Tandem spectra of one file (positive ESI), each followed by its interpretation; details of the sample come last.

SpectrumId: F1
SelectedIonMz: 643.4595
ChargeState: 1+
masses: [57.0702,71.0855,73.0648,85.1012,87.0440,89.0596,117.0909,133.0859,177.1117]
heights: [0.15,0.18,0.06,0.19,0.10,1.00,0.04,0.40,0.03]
annotation: ["C4H9+","C5H11+","C4H9O+","C6H13+","C4H7O2+","C4H9O2+",null,"C6H13O3+",null]
Result: The ion is C32H67O12+. Estimated probability 0.98. Retention 432 s.

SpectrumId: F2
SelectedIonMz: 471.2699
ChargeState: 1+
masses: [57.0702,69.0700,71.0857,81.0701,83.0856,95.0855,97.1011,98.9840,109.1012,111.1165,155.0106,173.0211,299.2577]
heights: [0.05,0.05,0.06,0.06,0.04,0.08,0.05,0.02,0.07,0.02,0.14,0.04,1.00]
annotation: ["C4H9+","C5H9+","C5H11+","C6H9+","C6H11+","C7H11+","C7H13+",null,"C8H13+",null,"C3H8O5P+","C3H10O6P+","C18H35O3+"]
Result: Lipid LPG 15:0 (C21H43O9P, [M+H]+); chains and positions are not fixed. Estimated probability 0.94. Retention 438 s.

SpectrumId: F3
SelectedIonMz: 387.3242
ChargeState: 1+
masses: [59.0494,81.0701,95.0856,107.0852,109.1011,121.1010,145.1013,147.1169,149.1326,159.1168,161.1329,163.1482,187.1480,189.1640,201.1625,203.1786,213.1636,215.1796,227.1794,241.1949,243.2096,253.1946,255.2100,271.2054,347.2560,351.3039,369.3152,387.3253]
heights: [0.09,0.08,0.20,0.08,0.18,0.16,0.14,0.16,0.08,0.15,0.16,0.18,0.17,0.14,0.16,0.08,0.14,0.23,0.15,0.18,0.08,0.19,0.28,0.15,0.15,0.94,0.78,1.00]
annotation: ["C3H7O+","C6H9+","C7H11+","C8H11+","C8H13+","C9H13+","C11H13+","C11H15+","C11H17+","C12H15+","C12H17+","C12H19+","C14H19+","C14H21+",null,"C15H23+","C16H21+","C16H23+","C17H23+","C18H25+","C18H27+",null,"C19H27+","C19H27O+",null,"C26H39+ loss of 2 H2O","C26H41O+ loss of H2O","precursor"]
Result: C26H43O2+; most likely C26H46O4 as [M+H-2H2O]+. No structure assigned. Estimated probability 0.84. Retention 439 s.
Chance of each structure: 15% CCC(O)CCC(C)C1CCC2C3C(O)CC4CC(O)CCC4(C)C3CC(O)C12C as [M+H-2H2O]+ | 15% CC(CCC(C)(C)O)C1CCC2C3C(O)CC4CC(O)CCC4(C)C3CC(O)C12C as [M+H-2H2O]+ | 7% C=C(C)CCC(C)C1CCC2C3C(O)CC4CC(O)CCC4(C)C3CC(O)C12C as [M+H-H2O]+ | 63% none of these

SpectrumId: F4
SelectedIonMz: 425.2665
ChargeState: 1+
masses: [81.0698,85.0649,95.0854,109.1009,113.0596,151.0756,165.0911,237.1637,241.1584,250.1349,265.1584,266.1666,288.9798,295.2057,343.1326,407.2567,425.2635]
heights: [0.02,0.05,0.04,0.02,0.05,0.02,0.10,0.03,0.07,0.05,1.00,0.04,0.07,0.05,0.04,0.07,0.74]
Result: Not annotated. Retention 440 s.

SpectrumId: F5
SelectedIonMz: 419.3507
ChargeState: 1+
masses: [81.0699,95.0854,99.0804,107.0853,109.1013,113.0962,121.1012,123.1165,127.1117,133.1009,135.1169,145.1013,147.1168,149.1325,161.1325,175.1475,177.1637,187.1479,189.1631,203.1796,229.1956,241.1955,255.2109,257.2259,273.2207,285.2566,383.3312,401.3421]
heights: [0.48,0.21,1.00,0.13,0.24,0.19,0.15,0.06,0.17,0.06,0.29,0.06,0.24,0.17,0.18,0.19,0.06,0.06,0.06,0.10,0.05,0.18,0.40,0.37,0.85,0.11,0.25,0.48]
annotation: ["C6H9+","C7H11+","C6H11O+","C8H11+","C8H13+","C7H13O+","C9H13+","C9H15+","C8H15O+","C10H13+","C10H15+","C11H13+","C11H15+","C11H17+","C12H17+","C13H19+","C13H21+","C14H19+","C14H21+","C15H23+","C17H25+",null,null,"C19H29+","C19H29O+","C21H33+","C27H43O+ loss of 2 H2O","C27H45O2+ loss of H2O"]
Result: The ion is C27H47O3+. Likely class: Steroids and steroid derivatives. Estimated probability 1.00. Retention 440 s.

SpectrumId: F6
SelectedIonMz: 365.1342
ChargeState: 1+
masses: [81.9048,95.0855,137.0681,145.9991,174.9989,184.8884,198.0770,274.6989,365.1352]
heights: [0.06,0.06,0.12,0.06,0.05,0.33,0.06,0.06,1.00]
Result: Unknown. Retention 441 s.

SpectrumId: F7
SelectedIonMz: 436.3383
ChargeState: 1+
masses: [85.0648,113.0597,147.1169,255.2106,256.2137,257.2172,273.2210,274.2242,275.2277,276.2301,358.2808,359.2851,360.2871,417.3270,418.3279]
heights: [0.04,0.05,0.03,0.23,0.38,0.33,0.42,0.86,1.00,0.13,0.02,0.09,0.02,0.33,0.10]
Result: Unknown. Retention 444 s.

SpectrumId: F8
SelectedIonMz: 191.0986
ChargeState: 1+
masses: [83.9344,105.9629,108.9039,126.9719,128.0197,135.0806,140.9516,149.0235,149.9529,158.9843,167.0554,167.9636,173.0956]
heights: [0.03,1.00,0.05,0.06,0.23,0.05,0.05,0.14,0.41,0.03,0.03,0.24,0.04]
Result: Not annotated. Retention 445 s.

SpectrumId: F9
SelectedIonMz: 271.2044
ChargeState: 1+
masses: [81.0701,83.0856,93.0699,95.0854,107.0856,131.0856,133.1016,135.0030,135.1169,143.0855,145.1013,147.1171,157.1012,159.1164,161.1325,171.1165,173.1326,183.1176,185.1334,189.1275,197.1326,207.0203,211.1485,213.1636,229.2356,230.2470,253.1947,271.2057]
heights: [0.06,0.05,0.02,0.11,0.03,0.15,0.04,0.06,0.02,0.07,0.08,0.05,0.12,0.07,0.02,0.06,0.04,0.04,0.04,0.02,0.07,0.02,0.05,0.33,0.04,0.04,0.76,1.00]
annotation: ["C6H9+","C6H11+",null,"C7H11+",null,"C10H11+","C10H13+",null,null,"C11H11+","C11H13+","C11H15+","C12H13+","C12H15+",null,"C13H15+","C13H17+ loss of C6H10O","C14H15+ loss of C5H12O",null,null,"C15H17+ loss of C4H10O",null,"C16H19+ loss of C3H8O","C16H21+ loss of C3H6O",null,null,"C19H25+ loss of H2O","precursor"]
Result: The ion is C19H27O+. May be an in-source fragment. Estimated probability 1.00. Retention 451 s.

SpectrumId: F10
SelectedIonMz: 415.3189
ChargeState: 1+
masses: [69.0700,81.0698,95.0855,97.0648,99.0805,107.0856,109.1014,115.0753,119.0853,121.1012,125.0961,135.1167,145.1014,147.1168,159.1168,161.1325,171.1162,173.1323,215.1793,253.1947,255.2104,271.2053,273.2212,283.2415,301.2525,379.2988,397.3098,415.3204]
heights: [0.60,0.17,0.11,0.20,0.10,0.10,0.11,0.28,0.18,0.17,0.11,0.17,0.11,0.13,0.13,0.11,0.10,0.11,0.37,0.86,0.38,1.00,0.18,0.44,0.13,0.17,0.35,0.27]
annotation: ["C5H9+","C6H9+","C7H11+",null,null,"C8H11+","C8H13+",null,"C9H11+","C9H13+","C8H13O+","C10H15+","C11H13+","C11H15+","C12H15+","C12H17+",null,"C13H17+","C16H23+","C19H25+","C19H27+","C19H27O+","C19H29O+","C21H31+",null,"C27H39O+ loss of 2 H2O","C27H41O2+ loss of H2O","precursor"]
Result: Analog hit: 24-oxocholesterol (LMST01010133) | CC(C)C(=O)CCC(C)C1CCC2C3CC=C4CC(O)CCC4(C)C3CCC12C | [M+H]+ | delta +13.9793 | +O -H2. 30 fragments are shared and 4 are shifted. That gives C27H42O3 ([M+H]+). The link is tentative. Retention 452 s.

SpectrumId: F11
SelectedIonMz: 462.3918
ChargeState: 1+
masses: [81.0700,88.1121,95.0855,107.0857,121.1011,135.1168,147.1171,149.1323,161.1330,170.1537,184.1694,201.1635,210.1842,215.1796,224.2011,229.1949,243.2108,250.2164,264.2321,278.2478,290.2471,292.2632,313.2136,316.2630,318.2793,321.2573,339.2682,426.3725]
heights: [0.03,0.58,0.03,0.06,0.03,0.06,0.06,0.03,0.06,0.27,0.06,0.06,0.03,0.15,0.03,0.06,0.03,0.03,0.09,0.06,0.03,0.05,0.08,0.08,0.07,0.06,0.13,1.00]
annotation: [null,"C5H14N+",null,"C8H11+",null,"C10H15+","C11H15+",null,"C12H17+","C10H20NO+","C11H22NO+","C15H21+",null,"C16H23+",null,"C17H25+",null,null,"C17H30NO+","C18H32NO+",null,"C19H34NO+",null,"C21H34NO+","C21H36NO+",null,null,"C29H48NO+ loss of 2 H2O"]
Result: C29H52NO3+; most likely C29H51NO3 as [M+H]+. No structure assigned. Estimated probability 0.96. Retention 454 s.

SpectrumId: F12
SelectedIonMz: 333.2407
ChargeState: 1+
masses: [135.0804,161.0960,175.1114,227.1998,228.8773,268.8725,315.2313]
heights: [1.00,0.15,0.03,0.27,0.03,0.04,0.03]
annotation: ["C9H11O+","C11H13O+",null,"C14H27O2+",null,null,null]
Result: The ion is C21H33O3+. Estimated probability 0.99. Retention 460 s.

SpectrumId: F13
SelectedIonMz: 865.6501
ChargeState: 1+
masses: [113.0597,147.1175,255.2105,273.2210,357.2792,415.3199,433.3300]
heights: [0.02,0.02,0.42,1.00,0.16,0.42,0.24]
annotation: [null,null,"C19H27+","C19H29O+","C24H37O2+","C27H43O3+","C27H45O4+"]
Result: The ion is C54H89O8+. Estimated probability 0.91. Retention 463 s.

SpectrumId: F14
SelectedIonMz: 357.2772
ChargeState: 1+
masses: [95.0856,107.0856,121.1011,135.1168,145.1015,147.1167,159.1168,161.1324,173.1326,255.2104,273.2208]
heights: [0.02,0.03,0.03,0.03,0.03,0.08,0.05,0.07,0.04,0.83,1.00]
annotation: [null,null,null,null,null,"C11H15+","C12H15+","C12H17+",null,"C19H27+","C19H29O+ loss of C5H8O"]
Result: The ion is C24H37O2+. Likely class: Steroids and steroid derivatives. Estimated probability 0.99. Possibly an in-source product of F13. Retention 464 s.

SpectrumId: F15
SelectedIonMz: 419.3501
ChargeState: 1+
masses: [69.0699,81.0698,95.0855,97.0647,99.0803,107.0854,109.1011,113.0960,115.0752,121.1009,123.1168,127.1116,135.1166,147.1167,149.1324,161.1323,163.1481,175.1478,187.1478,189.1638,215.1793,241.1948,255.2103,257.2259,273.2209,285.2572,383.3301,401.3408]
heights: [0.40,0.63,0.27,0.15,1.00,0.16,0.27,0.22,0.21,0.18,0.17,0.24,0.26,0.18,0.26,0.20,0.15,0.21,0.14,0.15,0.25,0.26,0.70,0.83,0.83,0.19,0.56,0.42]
annotation: ["C5H9+","C6H9+","C7H11+","C6H9O+","C6H11O+","C8H11+","C8H13+","C7H13O+","C6H11O2+","C9H13+","C9H15+","C8H15O+","C10H15+","C11H15+","C11H17+","C12H17+","C12H19+","C13H19+","C14H19+","C14H21+","C16H23+",null,null,"C19H29+","C19H29O+","C21H33+","C27H43O+ loss of 2 H2O","C27H45O2+ loss of H2O"]
Result: The ion is C27H47O3+. Estimated probability 1.00. Retention 465 s.

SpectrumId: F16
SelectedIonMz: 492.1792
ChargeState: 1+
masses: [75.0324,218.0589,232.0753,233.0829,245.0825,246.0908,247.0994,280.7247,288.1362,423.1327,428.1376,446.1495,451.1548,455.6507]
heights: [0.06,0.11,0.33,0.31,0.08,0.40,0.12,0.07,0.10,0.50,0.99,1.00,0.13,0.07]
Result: Unassigned. Retention 474 s.

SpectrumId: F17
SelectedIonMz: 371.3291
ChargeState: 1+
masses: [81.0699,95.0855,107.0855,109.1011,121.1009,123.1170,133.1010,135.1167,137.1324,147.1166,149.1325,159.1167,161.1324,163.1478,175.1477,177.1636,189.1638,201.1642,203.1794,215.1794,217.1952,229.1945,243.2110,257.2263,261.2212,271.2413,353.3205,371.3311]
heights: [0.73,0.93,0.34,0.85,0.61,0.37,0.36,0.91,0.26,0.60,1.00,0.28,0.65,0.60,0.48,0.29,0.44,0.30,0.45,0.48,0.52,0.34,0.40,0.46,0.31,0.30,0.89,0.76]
annotation: ["C6H9+","C7H11+","C8H11+","C8H13+","C9H13+","C9H15+","C10H13+","C10H15+","C10H17+","C11H15+","C11H17+","C12H15+","C12H17+","C12H19+","C13H19+","C13H21+","C14H21+","C15H21+","C15H23+","C16H23+","C16H25+","C17H25+","C18H27+","C19H29+",null,"C20H31+","C26H41+ loss of H2O","precursor"]
Result: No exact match. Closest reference: 24(S)-hydroxycholesterol, CC(C)C(O)CCC(C)C1CCC2C3CC=C4CC(O)CCC4(C)C3CCC12C ([M+H-H2O]+ 385.3465), shifted by -14.0157 (-CH2). (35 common, 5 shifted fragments) That gives C26H43O+. Retention 474 s.

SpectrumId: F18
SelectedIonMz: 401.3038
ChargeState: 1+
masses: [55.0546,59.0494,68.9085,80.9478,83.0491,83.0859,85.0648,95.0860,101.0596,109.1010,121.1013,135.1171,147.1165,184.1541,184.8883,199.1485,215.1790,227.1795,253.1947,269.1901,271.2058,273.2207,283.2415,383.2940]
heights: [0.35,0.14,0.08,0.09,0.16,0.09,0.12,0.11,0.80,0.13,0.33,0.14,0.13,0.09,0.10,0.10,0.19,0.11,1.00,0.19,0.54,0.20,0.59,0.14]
annotation: ["C4H7+","C3H7O+",null,null,"C5H7O+","C6H11+","C5H9O+","C7H11+","C5H9O2+","C8H13+","C9H13+","C10H15+","C11H15+",null,null,"C15H19+","C16H23+","C17H23+","C19H25+","C19H25O+","C19H27O+","C19H29O+","C21H31+","C26H39O2+ loss of H2O"]
Result: The ion is C26H41O3+. Estimated probability 1.00. Retention 476 s.

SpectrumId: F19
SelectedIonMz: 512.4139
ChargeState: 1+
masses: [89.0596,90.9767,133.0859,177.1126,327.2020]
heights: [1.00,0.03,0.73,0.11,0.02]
annotation: ["C4H9O2+",null,"C6H13O3+","C8H17O4+",null]
Result: C26H58NO8+; most likely C26H54O8 as [M+NH4]+. No structure assigned. Estimated probability 0.95. Retention 481 s.
Chance of each structure for C26H54O8 [M+NH4]+: 30% Dodecylheptaglycol, CCCCCCCCCCCCOCCOCCOCCOCCOCCOCCOCCO | 5% CCCCCCCCCCC(C)OCCOCCOCCOCCOCCOCCOCCO (in silico) | 65% none of these

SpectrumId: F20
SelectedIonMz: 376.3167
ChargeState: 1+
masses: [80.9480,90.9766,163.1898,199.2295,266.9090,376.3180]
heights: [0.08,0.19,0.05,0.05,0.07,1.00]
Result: No confident match or formula. Retention 484 s.

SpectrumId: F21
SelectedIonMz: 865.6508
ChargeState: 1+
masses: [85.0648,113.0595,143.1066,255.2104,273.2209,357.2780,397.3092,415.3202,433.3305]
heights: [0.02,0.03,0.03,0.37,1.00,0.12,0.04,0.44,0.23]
annotation: [null,null,null,"C19H27+","C19H29O+","C24H37O2+","C27H41O2+","C27H43O3+","C27H45O4+"]
Result: The ion is C54H89O8+. Estimated probability 0.91. Retention 492 s.

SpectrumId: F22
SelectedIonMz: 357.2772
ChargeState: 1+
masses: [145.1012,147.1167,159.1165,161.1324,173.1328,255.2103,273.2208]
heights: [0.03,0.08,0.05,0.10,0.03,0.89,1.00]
annotation: [null,"C11H15+","C12H15+","C12H17+",null,"C19H27+","C19H29O+ loss of C5H8O"]
Result: The ion is C24H37O2+. Estimated probability 0.99. Retention 492 s.

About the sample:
Source: Ovis aries
Acquired on: Q Exactive
Study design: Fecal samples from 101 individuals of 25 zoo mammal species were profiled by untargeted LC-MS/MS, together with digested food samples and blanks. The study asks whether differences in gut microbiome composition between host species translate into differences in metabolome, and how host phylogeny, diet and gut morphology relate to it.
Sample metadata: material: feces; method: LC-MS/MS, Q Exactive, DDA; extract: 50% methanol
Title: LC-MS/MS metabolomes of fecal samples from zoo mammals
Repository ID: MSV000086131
